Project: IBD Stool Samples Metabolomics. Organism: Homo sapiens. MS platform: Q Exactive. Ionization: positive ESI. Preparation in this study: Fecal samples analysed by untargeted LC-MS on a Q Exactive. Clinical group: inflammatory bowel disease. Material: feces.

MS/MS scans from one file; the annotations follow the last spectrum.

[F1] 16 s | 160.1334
m/z 55.0548[82][C4H7+ loss of C4H11NO2]  59.0496[12]  60.0813[257][C3H10N+ loss of C5H8O2]  83.0493[36][C5H7O+ loss of C3H11NO]  86.0966[15]  101.0599[393][C5H9O2+ loss of C3H9N]  102.0632[23]  160.1334[1000][precursor].
[F2] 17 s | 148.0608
m/z 56.0500[156][C3H6N+ loss of C2H4O4]  84.0446[1000][C4H6NO+ loss of CH2O2 + H2O]  84.0809[176]  85.0479[46]  102.0551[372][C4H8NO2+ loss of CH2O2]  104.0530[160]  130.0503[296][C5H8NO3+ loss of H2O]  130.0867[67]  133.0322[115]  148.0608[62][precursor].
[F3] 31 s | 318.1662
m/z 72.0811[155][C4H10N+]  86.0966[1000][C5H12N+]  143.1183[552][C7H15N2O+ loss of C6H9NO5]  148.0607[302][C5H10NO4+ loss of C8H14N2O2]  171.1130[100][C8H15N2O2+ loss of C5H9NO4]  173.1288[355][C8H17N2O2+ loss of C5H7NO4]  185.1654[144][C10H21N2O+ loss of C3H3NO5]  197.1291[155][C10H17N2O2+ loss of C3H7NO4]  200.1400[90][C9H18N3O2+ loss of C4H6O4]  201.1239[122][C9H17N2O3+ loss of C4H7NO3].
[F4] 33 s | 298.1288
m/z 120.0811[373][C8H10N+ loss of C6H10O6]  131.0581[182]  132.0812[197][C9H10N+ loss of C5H10O6]  216.1021[136][C13H14NO2+ loss of CH6O4]  234.1127[865][C13H16NO3+ loss of CH2O2 + H2O]  235.1162[127]  252.1232[129][C13H18NO4+ loss of CH2O2]  262.1076[734][C14H16NO4+ loss of 2 H2O]  280.1181[1000][C14H18NO5+ loss of H2O]  281.1217[160].
[F5] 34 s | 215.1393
m/z 70.0655[100][C4H8N+ pyrrolinium (proline/pyrrolidine immonium)]  72.0811[540][C4H10N+ valine immonium]  116.0709[1000][C5H10NO2+ from *N1CCCC1C(=O)O]  117.0742[58]  127.0870[54]  197.0927[49]  215.1393[119][precursor].
[F6] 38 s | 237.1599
m/z 72.0811[540][C4H10N+ loss of C9H11NO2]  107.0493[364][C7H7O+ loss of C6H14N2O]  108.0526[30]  120.0811[78][C8H10N+ loss of C5H11NO2]  149.0600[150][C9H9O2+ loss of C4H12N2]  178.0867[34]  220.1334[1000][C13H18NO2+ loss of NH3]  221.1369[154]  237.1599[523][precursor].
[F7] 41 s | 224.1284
m/z 108.0445[141][C6H6NO+ loss of C6H12O2]  120.0811[94][C8H10N+ loss of C4H8O3]  121.0286[56][C7H5O2+ loss of C5H13NO]  148.0999[71]  152.0709[101][C8H10NO2+ loss of C4H8O]  162.0551[99][C9H8NO2+ loss of C3H10O]  163.1232[90]  165.0549[1000][C9H9O3+ loss of C3H9N]  166.0581[95]  224.1284[129][precursor].
[F8] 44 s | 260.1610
m/z 70.0655[252]  83.0606[94][C4H7N2+ loss of C7H15NO4]  84.0446[288][C4H6NO+ loss of C7H16N2O3]  86.0966[968][C5H12N+ loss of C6H10N2O4]  101.0711[776][C4H9N2O+ loss of C7H13NO3]  129.0662[397][C5H9N2O2+ loss of C6H13NO2]  132.1023[1000][C6H14NO2+ loss of C5H8N2O2]  197.1291[412][C10H17N2O2+ loss of CH5NO2]  242.1501[185][C11H20N3O3+ loss of H2O]  243.1342[321][C11H19N2O4+ loss of NH3].
[F9] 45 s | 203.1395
m/z 72.0811[566][C4H10N+ loss of C5H9NO3]  84.0446[37][C4H6NO+ loss of C5H13NO2]  86.0966[259][C5H12N+ loss of C4H7NO3]  126.0554[66][C6H8NO2+ loss of C3H11NO]  132.1024[1000][C6H14NO2+ loss of C3H5NO]  133.1056[75]  138.0554[78]  143.1183[195][C7H15N2O+ loss of C2H4O2]  186.0767[46]  203.1394[58][precursor].
[F10] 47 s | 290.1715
m/z 60.0449[125][C2H6NO+]  81.0338[88][C5H5O+]  84.0810[106][C5H10N+]  86.0602[253][C4H8NO+]  86.0966[428][C5H12N+]  87.0554[94][C3H7N2O+]  131.0820[1000][C5H11N2O2+ loss of C7H13NO3]  132.0660[160][C5H10NO3+ loss of C7H14N2O2]  132.1024[391][C6H14NO2+ loss of C6H10N2O3]  159.0767[497][C6H11N2O3+ loss of C6H13NO2].
[F11] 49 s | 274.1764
m/z 72.0811[399][C4H10N+]  86.0966[292][C5H12N+ loss of C7H12N2O4]  115.0869[329][C5H11N2O+ loss of C7H13NO3]  118.0865[96][C5H12NO2+ loss of C7H12N2O2]  129.1026[1000][C6H13N2O+ loss of C6H11NO3]  130.1059[66]  132.1024[222][C6H14NO2+ loss of C6H10N2O2]  143.0820[175][C6H11N2O2+ loss of C6H13NO2]  157.0974[235][C7H13N2O2+ loss of C5H11NO2]  203.1396[83][C9H19N2O3+ loss of C3H5NO].
[F12] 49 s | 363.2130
m/z 84.0810[114][C5H10N+]  86.0966[278][C5H12N+]  96.0445[140][C5H6NO+]  164.1073[386][C10H14NO+ loss of C6H17NO6]  166.1230[164][C10H16NO+ loss of C6H15NO6]  200.1288[371][C10H18NO3+ loss of C6H13NO4]  309.1812[1000][C16H25N2O4+ loss of 3 H2O]  310.1846[208]  311.1605[93][C15H23N2O5+ loss of CH8O2]  327.1918[91][C16H27N2O5+ loss of 2 H2O].

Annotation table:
F1 (160.1334): The ion is C8H18NO2+. Confidence 1.00.
F2 (148.0608): glutamic acid, C5H9NO4, [M+H]+, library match (level 2). SMILES NC(CCC(=O)O)C(=O)O. Compound class: Carboxylic acids and derivatives.
F3 (318.1662): C13H24N3O6+; most likely C13H23N3O6 as [M+H]+. No structure assigned. Confidence 0.99.
F4 (298.1288): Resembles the [M+H]+ spectrum of a known compound (O=CC(NC(Cc1ccccc1)C(=O)O)C(O)C(O)C(O)CO, m/z 328.1391); the precursor differs by -CH2O. 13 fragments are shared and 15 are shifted. That gives C14H19NO6 ([M+H]+). Treat the relationship as a lead only.
F5 (215.1393): [M+H]+ of Valylproline (C10H18N2O3); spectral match. CC(C)C(N)C(=O)N1CCCC1C(=O)O. Class: Carboxylic acids and derivatives.
F6 (237.1599): C13H21N2O2+; most likely C13H20N2O2 as [M+H]+. No structure assigned. Confidence 0.96.
Structure candidates for C13H20N2O2 [M+H]+, most likely first: N-(4-aminobutyl)-3-(2-hydroxyphenyl)propanamide, NCCCCNC(=O)CCc1ccccc1O: 10% | N-(4-aminobutyl)-3-(4-hydroxyphenyl)propanimidic acid, NCCCCNC(=O)CCc1ccc(O)cc1: 8% | NCCCCNC(=O)CCc1cccc(O)c1 (in silico): 3% | other: 79%
F7 (224.1284): The ion is C12H18NO3+.
F8 (260.1610): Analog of gamma-Glutamylleucine (CC(C)CC(N=C(O)CCC(N)C(=O)O)C(=O)O); mass difference -0.9840, +HN -O. 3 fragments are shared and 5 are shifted. Ion C11H22N3O4+, neutral C11H21N3O4. The scaffold is a hypothesis.
F9 (203.1395): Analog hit: Gly-Ile | CCC(C)C(NC(=O)CN)C(=O)O | [M+H]+ | delta +14.0157 | +CH2. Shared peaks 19, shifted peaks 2. Ion C9H19N2O3+, neutral C9H18N2O3. The scaffold is a hypothesis.
F10 (290.1715): C12H24N3O5+; most likely C12H23N3O5 as [M+H]+. No structure assigned. Class: Carboxylic acids and derivatives.
Structure candidates for C12H23N3O5 [M+H]+, most likely first: Gly-Thr-Leu, CC(C)CC(NC(=O)C(NC(=O)CN)C(C)O)C(=O)O: 14% | Gly-Thr-Ile, CCC(C)C(NC(=O)C(NC(=O)CN)C(C)O)C(=O)O: 3% | other: 83%
F11 (274.1764): The ion is C12H24N3O4+. This ion alone may not settle the call. Confidence 0.92.
F12 (363.2130): C16H31N2O7+; most likely C16H30N2O7 as [M+H]+. No structure assigned.
